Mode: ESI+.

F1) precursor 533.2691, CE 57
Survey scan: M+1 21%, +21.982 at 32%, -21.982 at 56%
70.0652; 10 = C4H8N+
127.0868; 2 = C6H11N2O+
155.0813; 2 = C7H11N2O2+
195.0741; 7 = C7H12N2NaO3+
262.1527; 9 = C12H21N3NaO2+
308.1575; 11
405.2100; 5
488.2471; 6 = C22H35N5NaO6+ (CH3NO lost)
516.2403; 2
533.2692; 100 = C23H38N6NaO7+ (precursor)
Ion C23H38N6NaO7+, likely [M+Na]+ of C23H38N6O7; structure open. Class: Polypeptides. (p = 0.99). Retention 8.1 min.

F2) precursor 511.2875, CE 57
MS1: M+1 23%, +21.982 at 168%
70.0652; 100 = C4H8N+
84.0442; 5 = C4H6NO+
127.0867; 19 = C6H11N2O+
130.0495; 8 = C5H8NO3+
137.0375; 3
147.0764; 9 = C5H11N2O3+
155.0817; 9 = C7H11N2O2+
244.1293; 73 = C10H18N3O4+
357.2114; 4
511.2892; 14 = C23H39N6O7+ (precursor)
Ion C23H39N6O7+, likely [M+H]+ of C23H38N6O7; structure open. Class: Polypeptides. (p = 0.99). Retention 8.1 min.
Chance of each structure for C23H38N6O7 [M+H]+: CC(C)CC(NC(=O)C1CCCN1C(=O)CN)C(=O)N1CCCC1C(=O)NC(CCC(N)=O)C(=O)O (in silico), p=0.15; CCC(C)C(NC(=O)C1CCCN1C(=O)CN)C(=O)N1CCCC1C(=O)NC(CCC(N)=O)C(=O)O (in silico), p=0.03; other, p=0.82

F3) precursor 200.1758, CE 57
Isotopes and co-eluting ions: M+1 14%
58.0653; 4 = C3H8N+
72.0809; 73 = C4H10N+
74.0963; 3 = C4H12N+
84.0809; 4 = C5H10N+
85.0762; 6 = C4H9N2+
104.9115; 4
111.0916; 7 = C6H11N2+ (C4H11NO lost)
129.1022; 73 = C6H13N2O+ (C4H9N lost)
156.1494; 9 = C8H18N3+ (C2H4O lost)
200.1756; 100 = C10H22N3O+ (precursor)
The ion is C10H22N3O+. (p = 0.97). Retention 8.2 min.

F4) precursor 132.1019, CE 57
86.0964; 10 = C5H12N+ (CH2O2 lost)
87.0553; 5
90.0550; 100 = C3H8NO2+ (C3H6 lost)
Ion C6H14NO2+, likely [M+H]+ of C6H13NO2; structure open. Class: Carboxylic acids and derivatives. (p = 0.98). Retention 8.2 min.
Chance of each structure for C6H13NO2 [M+H]+: 2-(propan-2-ylamino)propanoic acid, CC(C)NC(C)C(=O)O, p=0.05; Leucine, CC(C)CC(N)C(=O)O, p=0.05; other, p=0.90

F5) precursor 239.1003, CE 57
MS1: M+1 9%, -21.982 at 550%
98.0212; 7 = C2H5NNaO2+
138.0527; 2
142.0476; 27 = C4H9NNaO3+ (C5H7NO lost)
195.0741; 53 = C7H12N2NaO3+ (C2H4O lost)
221.0884; 2
239.1003; 100 = C9H16N2NaO4+ (precursor)
Ion C9H16N2NaO4+, likely [M+Na]+ of C9H16N2O4; structure open. Class: Carboxylic acids and derivatives. (p = 0.99). Retention 8.2 min.
Chance of each structure for C9H16N2O4 [M+Na]+: H-thr-pro-oh, CC(O)C(N)C(=O)N1CCCC1C(=O)O, p=0.45; prolylthreonine, CC(O)C(NC(=O)C1CCCN1)C(=O)O, p=0.07; other, p=0.48

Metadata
Sample origin: Homo sapiens; Rickettsia parkeri
MS platform: Thermo Q Exactive HF hybrid Orbitrap
Sample: material: A549 cells; strain: A549; treatment: Rickettsia parkeri infection; time: 4 days; genotype: Rickettsia parkeri & human
Study: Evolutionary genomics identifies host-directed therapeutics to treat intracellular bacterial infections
